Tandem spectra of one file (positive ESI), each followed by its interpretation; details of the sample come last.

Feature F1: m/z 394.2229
87.0443=6.6 = C4H7O2+
91.0544=4.3 = C7H7+
101.0599=4.3 = C5H9O2+
119.0494=71.4 = C8H7O+
119.0702=4.3 = C5H11O3+
121.0652=2.4
126.0220=2.2
131.0494=7.7 = C9H7O+
149.0600=17.0 = C9H9O2+
155.0705=7.6 = C8H11O3+
161.0964=100.0 = C11H13O+
173.0811=3.3
173.0965=6.4 = C12H13O+
191.1069=22.9 = C12H15O2+
201.1123=3.7
205.1072=2.4
209.1176=33.5 = C12H17O3+
377.2020=2.1
What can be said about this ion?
C21H32NO6+; most likely C21H28O6 as [M+NH4]+. No structure assigned. (p = 0.97). tR 7.5 min.
Candidates for C21H28O6 [M+NH4]+, with the chance of each: Bisphenol A bis(2,3-dihydroxypropyl) ether, CC(C)(c1ccc(OCC(O)CO)cc1)c1ccc(OCC(O)CO)cc1 0.33; CC(C)(c1ccccc1OCC(O)CO)c1ccccc1OCC(O)CO 0.04; none of these 0.63

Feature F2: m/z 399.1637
85.0286=0.9
105.0698=0.9
107.0857=1.0
109.0650=0.9
113.0600=1.7 = C6H9O2+
127.0371=1.9 = C4H8NaO3+
133.1012=0.8
145.1018=0.9
147.0807=1.0
155.1068=4.3 = C9H15O2+
156.1102=4.0
159.0807=0.9
161.0962=0.9
164.0709=2.5
173.0965=1.1
195.0631=7.3 = C8H12NaO4+
196.0970=1.4
201.0909=1.0
201.1282=0.9
203.1069=0.8
205.1228=1.1
209.0788=27.9 = C9H14NaO4+
213.0737=25.2 = C8H14NaO5+
215.1072=1.1
219.1010=0.9
229.1231=1.0
237.1854=1.0
247.0966=1.0
249.1104=0.8
275.1283=0.8
289.1071=1.0
289.1428=0.9
295.1151=36.5 = C13H20NaO6+
299.1099=14.8 = C12H20NaO7+
303.1591=0.9
399.1632=100.0 = C17H28NaO9+ (precursor)
What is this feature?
C17H28NaO9+; most likely C17H28O9 as [M+Na]+. No structure assigned. (p = 0.96). tR 7.5 min.
Candidates for C17H28O9 [M+Na]+, with the chance of each: COC(=O)CC(C)OC(=O)CC(C)OC(=O)CC(C)OC(=O)CC(C)O (in silico) 0.20; none of these 0.80

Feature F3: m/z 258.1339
91.0544=27.0 = C7H7+
93.0700=3.0
109.0650=17.2 = C7H9O+
119.0493=32.5 = C8H7O+
121.0649=3.6
123.0806=12.9 = C8H11O+
151.0756=100.0 = C9H11O2+
167.0705=3.2
Annotation?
Composition C12H20NO5+; not identified further. (p = 1.00). tR 7.2 min.

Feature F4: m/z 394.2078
87.0442=80.9 = C4H7O2+
101.0598=54.9 = C5H9O2+
105.0547=4.9 = C4H9O3+
119.0704=55.1 = C5H11O3+
155.0704=100.0 = C8H11O3+
173.0810=44.6 = C8H13O4+
187.0966=16.0 = C9H15O4+
191.0915=9.3 = C8H15O5+
205.1073=42.2 = C9H17O5+
241.1070=6.9
259.1176=18.9 = C12H19O6+
273.1331=2.8
291.1437=15.2 = C13H23O7+
Identity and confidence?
C17H32NO9+; most likely C17H28O9 as [M+NH4]+. No structure assigned. Class: Carboxylic acids and derivatives. (p = 0.99). tR 7.5 min.

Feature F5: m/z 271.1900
79.0544=9.5 = C6H7+
81.0701=31.7 = C6H9+
83.0494=9.9 = C5H7O+
85.1014=71.3 = C6H13+
93.0699=8.8 = C7H9+
95.0856=31.4 = C7H11+
97.0649=12.3 = C6H9O+
99.0805=19.9 = C6H11O+
101.0598=7.3 = C5H9O2+
105.0700=9.2 = C8H9+
109.0649=10.3 = C7H9O+
109.1014=9.8 = C8H13+
111.0441=44.0 = C6H7O2+
113.0962=91.5 = C7H13O+
115.0754=11.9 = C6H11O2+
119.0856=17.4 = C9H11+
123.0806=9.8 = C8H11O+
125.0600=7.3 = C7H9O2+
127.0754=21.9 = C7H11O2+
129.0547=22.7 = C6H9O3+
133.1012=12.1 = C10H13+
137.0600=12.6 = C8H9O2+
137.0962=11.7 = C9H13O+
141.0911=14.5 = C8H13O2+
143.0704=10.3 = C7H11O3+
151.0755=8.0
155.1068=36.9 = C9H15O2+
161.1326=8.8 = C12H17+
175.1484=12.3 = C13H19+ loss of C2H8O4
177.1275=28.3 = C12H17O+ loss of C3H10O3
193.1589=57.4 = C13H21O+ loss of C2H6O3
221.1539=100.0 = C14H21O2+ loss of CH6O2
229.0611=99.9
239.1644=14.6 = C14H23O3+ loss of CH4O
253.1800=12.6 = C15H25O3+ loss of H2O
257.0558=93.3
Which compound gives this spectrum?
C15H27O4+; most likely C15H26O4 as [M+H]+. No structure assigned. (p = 0.95). tR 7.6 min.

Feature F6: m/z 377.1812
87.0442=100.0 = C4H7O2+
101.0599=51.7 = C5H9O2+
105.0550=6.0 = C4H9O3+
105.0698=5.6 = C8H9+
107.0856=4.7 = C8H11+
109.0648=4.3 = C7H9O+
119.0704=64.9 = C5H11O3+
133.1011=4.6 = C10H13+
145.1018=4.6 = C11H13+
155.0705=82.1 = C8H11O3+
157.1013=5.8 = C12H13+
171.1162=4.9 = C13H15+
173.0814=27.9 = C8H13O4+
173.0963=5.2 = C12H13O+
187.0968=6.2 = C9H15O4+
191.0916=7.9 = C8H15O5+
199.1123=4.6 = C14H15O+
205.1069=19.9 = C9H17O5+
211.1121=5.0 = C15H15O+
225.1279=5.1 = C16H17O+
229.1222=5.3 = C15H17O2+
239.1068=5.5
253.1236=4.4
257.1171=6.8 = C16H17O3+
259.1155=4.7
271.1334=5.3
281.1540=4.3
285.1130=5.0
285.1486=5.3
297.2538=4.7
299.1281=5.4
299.1643=8.5
317.1393=6.1
327.1601=4.9
345.1340=5.5
359.1873=7.0
Best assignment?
C17H29O9+; most likely C17H28O9 as [M+H]+. No structure assigned. Class: Carboxylic acids and derivatives. (p = 0.98). tR 7.5 min.

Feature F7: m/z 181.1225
79.0545=13.0 = C6H7+
91.0543=3.4
93.0700=20.4 = C7H9+ loss of C4H8O2
105.0700=22.2 = C8H9+ loss of C3H8O2
107.0856=97.3 = C8H11+ loss of C3H6O2
121.0652=3.2
121.1013=100.0 = C9H13+ loss of C2H4O2
131.0856=6.5 = C10H11+ loss of CH6O2
149.0963=47.9 = C10H13O+ loss of CH4O
181.1223=9.2 = C11H17O2+ (precursor)
What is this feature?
Composition C11H17O2+; not identified further. (p = 1.00). tR 7.5 min.

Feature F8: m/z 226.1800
81.0702=1.7
83.0857=2.0 = C6H11+
93.0701=1.2
95.0856=2.0
97.1014=1.0
107.0859=1.2
110.0967=4.8 = C7H12N+
123.0809=1.0
125.0963=5.5 = C8H13O+
137.1329=1.0
138.0915=4.3 = C8H12NO+ loss of C5H12O
165.1278=1.7
180.1749=13.5 = C12H22N+ loss of CH2O2
184.0999=6.0
198.1855=2.5 = C12H24NO+ loss of CO
208.1700=49.7 = C13H22NO+ loss of H2O
226.1806=100.0 = C13H24NO2+ (precursor)
What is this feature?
C13H24NO2+; most likely C13H23NO2 as [M+H]+. No structure assigned. (p = 0.85). tR 7.5 min.

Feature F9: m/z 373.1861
81.0702=1.6
83.0493=7.5 = C5H7O+
85.0286=1.8
91.0543=1.0
93.0701=1.3
95.0856=3.7 = C7H11+
97.0649=1.0
100.0759=2.1
101.0599=12.3 = C5H9O2+
105.0699=1.2
107.0858=1.6
109.0650=1.4
111.0442=31.6 = C6H7O2+
119.0858=1.1
123.0805=2.6 = C8H11O+
129.0548=14.9 = C6H9O3+
135.0805=1.2
141.0913=1.6
147.0654=4.2 = C6H11O4+
151.0753=1.1
153.1386=1.2
157.1013=1.1
159.0807=1.1
161.0961=1.1
169.0863=9.3 = C9H13O3+
175.0758=1.4
187.0968=50.6 = C9H15O4+
189.0911=1.1
203.1069=1.2
207.1020=1.1
217.1226=1.0
227.1274=5.5 = C12H19O4+
231.1019=1.1
245.1388=1.8
355.1177=2.9
373.1840=100.0 = C18H29O8+ (precursor)
What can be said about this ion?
Composition C18H29O8+; not identified further. (p = 0.96). tR 7.2 min.

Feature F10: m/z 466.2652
83.0494=11.7 = C5H7O+
95.0856=7.3 = C7H11+
101.0598=23.4 = C5H9O2+
107.0852=6.2 = C8H11+
111.0442=62.7 = C6H7O2+
119.0856=5.5 = C9H11+
123.0807=4.8 = C8H11O+
129.0547=28.8 = C6H9O3+
133.1014=4.9 = C10H13+
135.0807=4.5 = C9H11O+
147.0652=9.5 = C6H11O4+
151.0761=4.5 = C9H11O2+
169.0863=23.2 = C9H13O3+
177.0914=5.4 = C11H13O2+
187.0967=68.5 = C9H15O4+
215.1286=6.1 = C11H19O4+
227.1270=14.9
245.1385=100.0 = C12H21O5+
325.1431=4.6
331.2171=8.9
339.1225=4.5
353.1761=5.1
357.1328=4.7
371.1469=7.8
371.1914=5.7 = C15H31O10+ loss of C6H9N
373.1866=31.8 = C18H29O8+ loss of C3H11NO2
389.1579=8.0
399.1814=5.3
403.1741=5.1
417.1478=7.6
431.1711=5.9
431.2288=48.8 = C21H35O9+ loss of H2O + NH3
434.1817=5.0
447.3460=7.0
449.1716=5.8
466.2720=6.6
Which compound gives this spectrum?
C21H40NO10+; most likely C21H36O10 as [M+NH4]+. No structure assigned. (p = 0.92). tR 7.4 min.

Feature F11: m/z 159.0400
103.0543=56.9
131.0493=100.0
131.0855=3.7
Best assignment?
Unassigned. tR 7.3 min.

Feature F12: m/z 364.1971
81.0702=2.0
83.0494=4.2 = C5H7O+
95.0858=2.7
101.0599=9.5 = C5H9O2+
107.0857=2.3
111.0442=26.4 = C6H7O2+
115.0756=4.5 = C6H11O2+
119.0856=2.4
129.0547=13.1 = C6H9O3+
137.0597=2.8
143.0705=6.7 = C7H11O3+
147.0655=2.5
149.0600=4.1 = C9H9O2+
161.0812=3.7
169.0865=4.3 = C9H13O3+
174.1274=3.0
175.1315=3.1
181.0865=2.2
187.0968=100.0 = C9H15O4+
201.1123=52.1 = C10H17O4+
329.1386=2.9
329.1751=3.8
332.1134=2.7
332.1515=3.4
347.1513=3.6
347.1864=3.9
Best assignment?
C16H30NO8+; most likely C16H26O8 as [M+NH4]+. No structure assigned. (p = 0.97). tR 7.5 min.

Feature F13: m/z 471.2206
81.0698=0.8
83.0494=1.5 = C5H7O+
85.0283=0.6
95.0856=1.2
101.0598=3.9 = C5H9O2+
107.0852=0.7
109.0650=0.8
111.0442=9.5 = C6H7O2+
115.0755=0.9
123.0807=0.9
125.0594=0.8
127.0753=1.3 = C7H11O2+
129.0548=4.2 = C6H9O3+
137.0595=0.6
147.0654=0.8
157.1010=0.6
159.0808=0.6
169.0863=2.7 = C9H13O3+
177.0904=0.6
187.0969=4.0 = C9H15O4+
191.0677=1.1
193.0860=0.6
227.0894=30.6 = C9H16NaO5+
229.1225=0.6
231.1019=0.6
245.1384=9.5 = C12H21O5+
267.1205=15.2 = C12H20NaO5+
413.1787=4.6 = C18H30NaO9+ loss of C3H6O
422.1487=0.7
447.3490=1.0
471.2213=100.0 = C21H36NaO10+ (precursor)
Annotation?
C21H36NaO10+; most likely C21H36O10 as [M+Na]+. No structure assigned. (p = 0.97). tR 7.4 min.

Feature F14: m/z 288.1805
79.0545=2.5
81.0701=2.7
83.0494=2.2
95.0856=10.6 = C7H11+
97.0650=3.4
104.0708=2.6
109.0646=2.0
111.0443=2.9
112.0757=2.8
113.0792=2.1
119.0858=3.0
125.0599=12.0 = C7H9O2+
133.1013=3.3
137.0598=100.0 = C8H9O2+
147.1171=2.2
151.0758=3.1
157.1013=2.5
161.0960=4.4 = C11H13O+
175.1119=24.9 = C12H15O+
179.0706=3.7
183.0653=3.6
185.0965=2.2
189.0912=3.5
193.1225=12.7 = C12H17O2+ loss of C2H9NO3
203.1068=20.4 = C13H15O2+ loss of CH11NO3
221.1176=69.7 = C13H17O3+ loss of CH9NO2
239.0940=2.4
239.1281=63.3 = C13H19O4+ loss of CH7NO
242.2021=6.8
250.1136=2.1
253.1436=32.4 = C14H21O4+ loss of H2O + NH3
273.2203=9.1
Identity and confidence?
C14H26NO5+; most likely C14H22O5 as [M+NH4]+. No structure assigned. (p = 0.99). tR 7.6 min.

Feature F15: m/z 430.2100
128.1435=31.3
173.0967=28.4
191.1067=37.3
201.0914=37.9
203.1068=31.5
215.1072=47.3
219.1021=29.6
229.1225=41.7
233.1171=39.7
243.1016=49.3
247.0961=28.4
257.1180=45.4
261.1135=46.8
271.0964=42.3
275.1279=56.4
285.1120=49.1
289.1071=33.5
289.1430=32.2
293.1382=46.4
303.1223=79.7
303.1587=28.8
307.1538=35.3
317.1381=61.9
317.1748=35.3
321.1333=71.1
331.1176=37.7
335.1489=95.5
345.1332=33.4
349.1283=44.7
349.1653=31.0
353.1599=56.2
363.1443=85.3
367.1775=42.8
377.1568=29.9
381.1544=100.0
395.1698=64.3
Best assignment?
No annotation. tR 7.4 min.

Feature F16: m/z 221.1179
79.0545=5.9 = C6H7+
81.0701=12.9 = C6H9+
83.0493=8.0 = C5H7O+
91.0542=5.2 = C7H7+
93.0700=3.2
95.0857=3.0
97.0649=3.3
105.0700=8.2 = C8H9+
107.0857=3.5
109.0649=10.4 = C7H9O+
111.0441=3.8
119.0856=9.5 = C9H11+
121.1012=2.7
123.0805=2.9
125.0599=12.5 = C7H9O2+ loss of C6H8O
131.0854=3.7
133.0649=6.8 = C9H9O+ loss of C4H8O2
133.1013=7.9 = C10H13+ loss of C3H4O3
137.0598=100.0 = C8H9O2+ loss of C5H8O
143.0856=4.6 = C11H11+ loss of C2H6O3
145.1012=5.5 = C11H13+ loss of C2H4O3
147.0806=8.7 = C10H11O+ loss of C3H6O2
147.1170=5.1 = C11H15+ loss of C2H2O3
149.0599=3.5
157.1015=4.6 = C12H13+ loss of CH2O2 + H2O
161.0602=7.7 = C10H9O2+ loss of C3H8O
161.0962=29.9 = C11H13O+ loss of C2H4O2
161.1324=4.8
163.1120=7.8 = C11H15O+ loss of C2H2O2
175.1119=12.0 = C12H15O+ loss of CH2O2
189.0912=8.7 = C12H13O2+ loss of CH4O
193.1227=3.5
193.1588=4.5
203.1067=11.0 = C13H15O2+ loss of H2O
203.1429=2.9
221.1162=27.3 = C13H17O3+ (precursor)
What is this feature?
Composition C13H17O3+; not identified further. (p = 1.00) May be an in-source fragment of F14. tR 7.6 min.

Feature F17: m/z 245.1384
79.0545=4.8 = C6H7+
81.0701=6.5 = C6H9+
83.0493=22.6 = C5H7O+
85.0286=3.7
93.0700=8.6 = C7H9+
95.0857=8.5 = C7H11+
97.0648=7.2 = C6H9O+
101.0598=41.5 = C5H9O2+
107.0856=19.9 = C8H11+
111.0442=84.6 = C6H7O2+
111.0805=13.7 = C7H11O+
121.0649=6.4 = C8H9O+
123.0805=4.7 = C8H11O+
125.0599=10.5 = C7H9O2+
125.0962=25.0 = C8H13O+
129.0547=46.4 = C6H9O3+
135.0805=38.6 = C9H11O+
139.0755=100.0 = C8H11O2+
141.0910=3.8
147.0653=11.7 = C6H11O4+ loss of C6H10O
153.0912=75.1 = C9H13O2+ loss of C3H8O3
157.0862=27.2 = C8H13O3+ loss of C4H8O2
157.1013=5.5
163.0756=54.6 = C10H11O2+ loss of C2H10O3
167.1072=5.5 = C10H15O2+ loss of C2H6O3
169.0862=18.5 = C9H13O3+ loss of C3H8O2
171.1019=46.9 = C9H15O3+ loss of C3H6O2
181.0861=84.1 = C10H13O3+ loss of C2H8O2
185.0960=5.1
185.1308=3.9
187.0966=24.1 = C9H15O4+ loss of C3H6O
195.1017=9.4 = C11H15O3+ loss of CH6O2
199.0965=6.2 = C10H15O4+ loss of C2H6O
213.1119=17.7 = C11H17O4+ loss of CH4O
227.1068=4.7
245.1385=56.2 = C12H21O5+ (precursor)
Annotation?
Composition C12H21O5+; not identified further. (p = 0.98). tR 7.3 min.

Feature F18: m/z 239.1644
79.0545=8.8 = C6H7+
81.0337=7.2 = C5H5O+
81.0702=9.4 = C6H9+
91.0543=14.1 = C7H7+
93.0700=10.5 = C7H9+
95.0493=6.9 = C6H7O+
95.0856=15.4 = C7H11+
97.0649=9.3 = C6H9O+
99.0805=13.6 = C6H11O+
105.0336=100.0 = C7H5O+
105.0699=13.4 = C8H9+
107.0856=10.1 = C8H11+
109.1013=8.9 = C8H13+
117.0547=35.1 = C5H9O3+
119.0856=24.4 = C9H11+
123.0805=14.4 = C8H11O+
125.0600=6.4 = C7H9O2+
133.1013=18.1 = C10H13+
137.0600=7.4 = C8H9O2+
137.0962=20.9 = C9H13O+
147.0805=10.6
149.0599=77.5
151.0759=8.4 = C9H11O2+ loss of C5H12O
155.1069=10.4 = C9H15O2+ loss of C5H8O
161.0963=15.2 = C11H13O+ loss of C3H10O2
161.1326=7.4 = C12H17+ loss of C2H6O3
163.0756=13.5
165.0912=12.3 = C10H13O2+ loss of C4H10O
175.1483=13.3 = C13H19+ loss of CH2O2 + H2O
177.1276=24.2 = C12H17O+ loss of C2H6O2
179.0706=8.9
179.1068=21.5 = C11H15O2+ loss of C3H8O
193.1588=41.2 = C13H21O+ loss of CH2O2
207.1019=12.6
221.1538=46.9 = C14H21O2+ loss of H2O
239.1642=34.3 = C14H23O3+ (precursor)
Identity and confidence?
Composition C14H23O3+; not identified further. (p = 1.00). tR 7.6 min.

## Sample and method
Source given for the study: environmental samples
Instrument: Q Exactive
This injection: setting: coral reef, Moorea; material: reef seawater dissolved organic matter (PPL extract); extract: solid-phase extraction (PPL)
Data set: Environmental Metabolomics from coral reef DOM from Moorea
